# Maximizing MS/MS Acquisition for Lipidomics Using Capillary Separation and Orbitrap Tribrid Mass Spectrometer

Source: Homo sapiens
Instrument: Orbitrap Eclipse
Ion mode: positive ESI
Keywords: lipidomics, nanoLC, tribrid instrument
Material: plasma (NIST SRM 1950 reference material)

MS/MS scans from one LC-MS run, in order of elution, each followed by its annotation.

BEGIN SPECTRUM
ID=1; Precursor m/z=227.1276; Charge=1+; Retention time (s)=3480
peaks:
- 55.0176 ... 13 "C3H3O+"
- 55.0541 ... 100 "C4H7+"
- 73.0281 ... 23 "C3H5O2+"
- 83.0852 ... 46 "C6H11+"
- 84.9595 ... 6
END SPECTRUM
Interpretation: Likely formula C12H18O4 ([M+H]+, ion C12H19O4+). Estimated probability 0.99.
Structure candidates for C12H18O4 [M+H]+, most likely first: 49% 1,6-Bis(acryloyloxy)hexane, C=CC(=O)OCCCCCCOC(=O)C=C | 7% (3-methyl-5-prop-2-enoyloxypentyl) prop-2-enoate, C=CC(=O)OCCC(C)CCOC(=O)C=C | 4% 2-prop-2-enoyloxyhexyl prop-2-enoate, C=CC(=O)OCC(CCCC)OC(=O)C=C | 4% 5-prop-2-enoyloxyhexyl prop-2-enoate, C=CC(=O)OCCCCC(C)OC(=O)C=C | 36% something else

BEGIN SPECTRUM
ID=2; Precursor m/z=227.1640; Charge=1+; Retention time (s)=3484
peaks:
- 55.0177 ... 10 "C3H3O+"
- 55.0540 ... 100 "C4H7+"
- 57.0698 ... 4 "C4H9+"
- 73.0281 ... 24 "C3H5O2+"
- 83.0852 ... 53 "C6H11+"
END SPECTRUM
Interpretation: The ion is C13H23O3+. Estimated probability 0.99.

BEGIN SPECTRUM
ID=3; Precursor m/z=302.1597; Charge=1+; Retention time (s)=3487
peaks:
- 53.0011 ... 5 "C3HO+"
- 55.0177 ... 7 "C3H3O+"
- 99.0436 ... 100 "C5H7O2+"
- 102.0908 ... 6
- 163.0741 ... 6 "C10H11O2+"
- 202.1816 ... 6
- 212.1800 ... 5
- 213.1114 ... 9 "C11H17O4+ (C3H7NO2 lost)"
- 286.8719 ... 6
END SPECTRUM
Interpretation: Likely formula C14H20O6 ([M+NH4]+, ion C14H24NO6+). Estimated probability 0.94.

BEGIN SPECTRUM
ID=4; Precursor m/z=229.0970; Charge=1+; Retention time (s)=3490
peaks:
- 55.0541 ... 10 "C4H7+"
- 69.0696 ... 18 "C5H9+"
- 88.0756 ... 4
- 95.0851 ... 6
- 100.0752 ... 100
- 108.0438 ... 21 "C6H6NO+"
- 109.1019 ... 6
- 114.0910 ... 9
- 115.0752 ... 8
- 151.0380 ... 6
END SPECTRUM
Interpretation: The ion is best explained as C13H13N2O2+.

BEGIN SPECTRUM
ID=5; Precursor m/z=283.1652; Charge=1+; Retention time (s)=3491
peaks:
- 55.0177 ... 14 "C3H3O+"
- 88.0753 ... 54 "C4H10NO+"
- 142.0856 ... 100 "C7H12NO2+"
END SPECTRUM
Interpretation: Ion formula probably C14H23N2O4+. Estimated probability 0.74.

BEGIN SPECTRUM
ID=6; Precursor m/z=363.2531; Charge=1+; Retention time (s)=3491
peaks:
- 57.0697 ... 18 "C4H9+"
- 123.0453 ... 6
- 149.0230 ... 100 "C8H5O3+"
- 283.2493 ... 6
END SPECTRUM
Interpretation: Likely formula C22H34O4 ([M+H]+, ion C22H35O4+). Class: Benzene and substituted derivatives. Estimated probability 0.90.
Structure candidates for C22H34O4 [M+H]+, most likely first: 30% Diheptyl phthalate, CCCCCCCOC(=O)c1ccccc1C(=O)OCCCCCCC | 12% Diisoheptyl phthalate, CC(C)CCCCOC(=O)c1ccccc1C(=O)OCCCCC(C)C | 5% Hexyl octyl phthalate, CCCCCCCCOC(=O)c1ccccc1C(=O)OCCCCCC | 4% 2-(12-methyltridecoxycarbonyl)benzoic acid, CC(C)CCCCCCCCCCCOC(=O)c1ccccc1C(=O)O | 4% 2-tetradecoxycarbonylbenzoic acid, CCCCCCCCCCCCCCOC(=O)c1ccccc1C(=O)O | 45% something else

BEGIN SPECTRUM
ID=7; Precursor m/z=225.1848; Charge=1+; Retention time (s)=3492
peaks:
- 55.0178 ... 100 "C3H3O+"
- 68.9971 ... 7 "C3HO2+"
- 69.0698 ... 4 "C5H9+"
- 79.0540 ... 15 "C6H7+"
- 81.0697 ... 45 "C6H9+"
- 105.0332 ... 78
- 147.0434 ... 10
- 156.9112 ... 4
- 209.0114 ... 5
END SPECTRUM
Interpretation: Likely formula C14H24O2 ([M+H]+, ion C14H25O2+). Estimated probability 0.98.
Structure candidates for C14H24O2 [M+H]+, most likely first: 14% CC(C)C(=O)OC1CC2CCC1(C)C2(C)C | 8% Neryl butyrate, CCCC(=O)OCC=C(C)CCC=C(C)C | 7% geranyl isobutyrate, CC(C)=CCCC(C)=CCOC(=O)C(C)C | 5% Bornyl butyrate, CCCC(=O)OC1CC2CCC1(C)C2(C)C | 66% something else

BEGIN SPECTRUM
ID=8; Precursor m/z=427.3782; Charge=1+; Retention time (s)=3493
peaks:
- 57.0698 ... 8 "C4H9+"
- 71.0853 ... 12 "C5H11+"
- 72.0889 ... 4
- 121.1009 ... 12 "C9H13+"
- 122.1040 ... 5
- 139.1115 ... 26 "C9H15O+"
- 140.1150 ... 14
- 203.1277 ... 100 "C10H19O4+"
- 204.1310 ... 65
END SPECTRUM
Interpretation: Likely formula C26H50O4 ([M+H]+, ion C26H51O4+). Class: Fatty Acyls. Estimated probability 0.99.
Structure candidates for C26H50O4 [M+H]+, most likely first: 30% bis (2ethylhexyl) sebacate, CCCCC(CC)COC(=O)CCCCCCCCC(=O)OCC(CC)CCCC | 18% Dioctyl sebacate, CCCCCCCCOC(=O)CCCCCCCCC(=O)OCCCCCCCC | 5% bis(6-methylheptyl) decanedioate, CC(C)CCCCCOC(=O)CCCCCCCCC(=O)OCCCCCC(C)C | 4% bis(2-ethylhexyl) 2-ethyloctanedioate, CCCCC(CC)COC(=O)CCCCCC(CC)C(=O)OCC(CC)CCCC | 43% something else

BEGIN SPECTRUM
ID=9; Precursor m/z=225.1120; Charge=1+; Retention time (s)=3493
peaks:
- 55.0178 ... 100 "C3H3O+"
- 57.0699 ... 4 "C4H9+"
- 79.0541 ... 14 "C6H7+"
- 81.0697 ... 36 "C6H9+"
- 105.0332 ... 51 "C7H5O+"
- 147.0436 ... 5 "C9H7O2+ (C3H10O2 lost)"
END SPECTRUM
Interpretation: The ion is C12H17O4+. Estimated probability 0.99.

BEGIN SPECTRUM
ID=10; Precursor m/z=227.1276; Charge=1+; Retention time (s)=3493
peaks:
- 55.0176 ... 13 "C3H3O+"
- 55.0540 ... 100 "C4H7+"
- 73.0281 ... 22 "C3H5O2+"
- 83.0851 ... 53 "C6H11+"
- 84.9593 ... 6
END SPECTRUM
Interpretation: Likely formula C12H18O4 ([M+H]+, ion C12H19O4+). Estimated probability 0.98.
Structure candidates for C12H18O4 [M+H]+, most likely first: 49% 1,6-Bis(acryloyloxy)hexane, C=CC(=O)OCCCCCCOC(=O)C=C | 7% (3-methyl-5-prop-2-enoyloxypentyl) prop-2-enoate, C=CC(=O)OCCC(C)CCOC(=O)C=C | 4% 2-prop-2-enoyloxyhexyl prop-2-enoate, C=CC(=O)OCC(CCCC)OC(=O)C=C | 4% 5-prop-2-enoyloxyhexyl prop-2-enoate, C=CC(=O)OCCCCC(C)OC(=O)C=C | 36% something else

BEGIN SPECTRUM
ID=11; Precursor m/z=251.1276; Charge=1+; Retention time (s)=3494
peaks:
- 57.0334 ... 5 "C3H5O+"
- 59.0491 ... 100 "C3H7O+"
- 95.0491 ... 7 "C6H7O+"
- 98.9840 ... 33
- 120.0570 ... 7
- 149.0232 ... 15 "C8H5O3+"
- 204.9615 ... 5
END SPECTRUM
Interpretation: Likely formula C14H18O4 ([M+H]+, ion C14H19O4+). Estimated probability 0.94.
Structure candidates for C14H18O4 [M+H]+, most likely first: 28% Dipropyl phthalate, CCCOC(=O)c1ccccc1C(=O)OCCC | 6% CC1COC(c2ccc(C3OCC(C)O3)cc2)O1 | 3% ethyl 2-(4-acetylphenoxy)-2-methylpropanoate, CCOC(=O)C(C)(C)Oc1ccc(C(C)=O)cc1 | 3% CC(C)(O)C(=O)c1ccc(C(=O)C(C)(C)O)cc1 | 60% something else

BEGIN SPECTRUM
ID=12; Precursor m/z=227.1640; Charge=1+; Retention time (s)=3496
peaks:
- 55.0178 ... 13 "C3H3O+"
- 55.0541 ... 100 "C4H7+"
- 73.0283 ... 26 "C3H5O2+"
- 83.0853 ... 54 "C6H11+"
- 84.9596 ... 7
END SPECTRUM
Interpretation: The ion is C13H23O3+. Estimated probability 0.99.

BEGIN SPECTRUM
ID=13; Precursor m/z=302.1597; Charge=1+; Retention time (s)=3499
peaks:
- 55.0180 ... 9 "C3H3O+"
- 99.0439 ... 100 "C5H7O2+"
- 113.0594 ... 4 "C6H9O2+"
- 141.0905 ... 7 "C8H13O2+"
- 143.1302 ... 5
- 163.0754 ... 5 "C10H11O2+"
- 213.1123 ... 10 "C11H17O4+ (C3H7NO2 lost)"
END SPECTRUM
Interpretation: The ion is C14H24NO6+. Estimated probability 0.99.

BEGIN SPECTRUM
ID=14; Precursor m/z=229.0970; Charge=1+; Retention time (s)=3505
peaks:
- 55.0542 ... 6 "C4H7+"
- 69.0696 ... 14 "C5H9+"
- 88.0752 ... 9
- 95.0848 ... 5
- 100.0752 ... 100
- 108.0438 ... 17 "C6H6NO+"
- 114.0910 ... 6
- 115.0747 ... 6
END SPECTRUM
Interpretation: Level 4: C13H13N2O2+.

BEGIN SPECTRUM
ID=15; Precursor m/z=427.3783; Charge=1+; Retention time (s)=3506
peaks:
- 57.0697 ... 6 "C4H9+"
- 71.0853 ... 13 "C5H11+"
- 121.1008 ... 9 "C9H13+"
- 122.1042 ... 6
- 139.1113 ... 26 "C9H15O+"
- 140.1148 ... 14
- 203.1275 ... 100 "C10H19O4+"
- 204.1310 ... 63
END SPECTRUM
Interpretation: Likely formula C26H50O4 ([M+H]+, ion C26H51O4+). Class: Fatty Acyls. Estimated probability 0.99.
Structure candidates for C26H50O4 [M+H]+, most likely first: 30% bis (2ethylhexyl) sebacate, CCCCC(CC)COC(=O)CCCCCCCCC(=O)OCC(CC)CCCC | 18% Dioctyl sebacate, CCCCCCCCOC(=O)CCCCCCCCC(=O)OCCCCCCCC | 5% bis(6-methylheptyl) decanedioate, CC(C)CCCCCOC(=O)CCCCCCCCC(=O)OCCCCCC(C)C | 4% bis(2-ethylhexyl) 2-ethyloctanedioate, CCCCC(CC)COC(=O)CCCCCC(CC)C(=O)OCC(CC)CCCC | 43% something else

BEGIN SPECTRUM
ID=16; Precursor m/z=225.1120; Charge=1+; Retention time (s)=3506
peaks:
- 55.0177 ... 100 "C3H3O+"
- 57.0699 ... 4 "C4H9+"
- 79.0540 ... 13 "C6H7+"
- 81.0697 ... 43 "C6H9+"
- 105.0332 ... 54 "C7H5O+"
- 147.0442 ... 5 "C9H7O2+ (C3H10O2 lost)"
END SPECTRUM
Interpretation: The ion is C12H17O4+. Estimated probability 0.99.

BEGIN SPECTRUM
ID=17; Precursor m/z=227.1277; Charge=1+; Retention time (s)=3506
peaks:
- 55.0177 ... 10 "C3H3O+"
- 55.0542 ... 100 "C4H7+"
- 73.0283 ... 24 "C3H5O2+"
- 83.0854 ... 49 "C6H11+"
END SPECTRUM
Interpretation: Likely formula C12H18O4 ([M+H]+, ion C12H19O4+). Estimated probability 0.99.
Structure candidates for C12H18O4 [M+H]+, most likely first: 49% 1,6-Bis(acryloyloxy)hexane, C=CC(=O)OCCCCCCOC(=O)C=C | 7% (3-methyl-5-prop-2-enoyloxypentyl) prop-2-enoate, C=CC(=O)OCCC(C)CCOC(=O)C=C | 4% 2-prop-2-enoyloxyhexyl prop-2-enoate, C=CC(=O)OCC(CCCC)OC(=O)C=C | 4% 5-prop-2-enoyloxyhexyl prop-2-enoate, C=CC(=O)OCCCCC(C)OC(=O)C=C | 36% something else

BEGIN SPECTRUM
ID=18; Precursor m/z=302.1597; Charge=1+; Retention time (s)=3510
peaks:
- 55.0178 ... 6 "C3H3O+"
- 99.0438 ... 100 "C5H7O2+"
- 141.0899 ... 5 "C8H13O2+"
- 199.0847 ... 4
- 213.1118 ... 5 "C11H17O4+ (C3H7NO2 lost)"
END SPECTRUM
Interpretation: Likely formula C14H20O6 ([M+NH4]+, ion C14H24NO6+). Estimated probability 0.97.

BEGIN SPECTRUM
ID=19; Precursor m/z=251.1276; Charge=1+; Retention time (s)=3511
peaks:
- 57.0335 ... 8 "C3H5O+"
- 57.0698 ... 4 "C4H9+"
- 59.0490 ... 100 "C3H7O+"
- 95.0489 ... 9 "C6H7O+"
- 98.9840 ... 38
- 120.0568 ... 8
- 149.0230 ... 21 "C8H5O3+"
END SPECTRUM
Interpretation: Likely formula C14H18O4 ([M+H]+, ion C14H19O4+). Estimated probability 0.94.
Structure candidates for C14H18O4 [M+H]+, most likely first: 28% Dipropyl phthalate, CCCOC(=O)c1ccccc1C(=O)OCCC | 6% CC1COC(c2ccc(C3OCC(C)O3)cc2)O1 | 3% ethyl 2-(4-acetylphenoxy)-2-methylpropanoate, CCOC(=O)C(C)(C)Oc1ccc(C(C)=O)cc1 | 3% CC(C)(O)C(=O)c1ccc(C(=O)C(C)(C)O)cc1 | 60% something else

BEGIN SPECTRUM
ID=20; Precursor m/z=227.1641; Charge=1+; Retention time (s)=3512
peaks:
- 55.0178 ... 14 "C3H3O+"
- 55.0542 ... 100 "C4H7+"
- 73.0283 ... 25 "C3H5O2+"
- 83.0853 ... 54 "C6H11+"
END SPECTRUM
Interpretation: The ion is C13H23O3+. Estimated probability 0.99.

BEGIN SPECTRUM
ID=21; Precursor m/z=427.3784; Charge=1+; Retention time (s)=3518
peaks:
- 57.0697 ... 6 "C4H9+"
- 71.0853 ... 10 "C5H11+"
- 121.1008 ... 10 "C9H13+"
- 122.1045 ... 6
- 139.1114 ... 31 "C9H15O+"
- 140.1149 ... 14
- 203.1275 ... 100 "C10H19O4+"
- 204.1309 ... 61
END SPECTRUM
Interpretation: Likely formula C26H50O4 ([M+H]+, ion C26H51O4+). Class: Fatty Acyls. Estimated probability 0.99.
Structure candidates for C26H50O4 [M+H]+, most likely first: 30% bis (2ethylhexyl) sebacate, CCCCC(CC)COC(=O)CCCCCCCCC(=O)OCC(CC)CCCC | 18% Dioctyl sebacate, CCCCCCCCOC(=O)CCCCCCCCC(=O)OCCCCCCCC | 5% bis(6-methylheptyl) decanedioate, CC(C)CCCCCOC(=O)CCCCCCCCC(=O)OCCCCCC(C)C | 4% bis(2-ethylhexyl) 2-ethyloctanedioate, CCCCC(CC)COC(=O)CCCCCC(CC)C(=O)OCC(CC)CCCC | 43% something else

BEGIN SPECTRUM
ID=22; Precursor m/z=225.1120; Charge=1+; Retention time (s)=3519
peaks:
- 55.0178 ... 100 "C3H3O+"
- 79.0540 ... 14 "C6H7+"
- 81.0697 ... 38 "C6H9+"
- 105.0333 ... 20 "C7H5O+"
END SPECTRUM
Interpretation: The ion is C12H17O4+. Estimated probability 0.99.
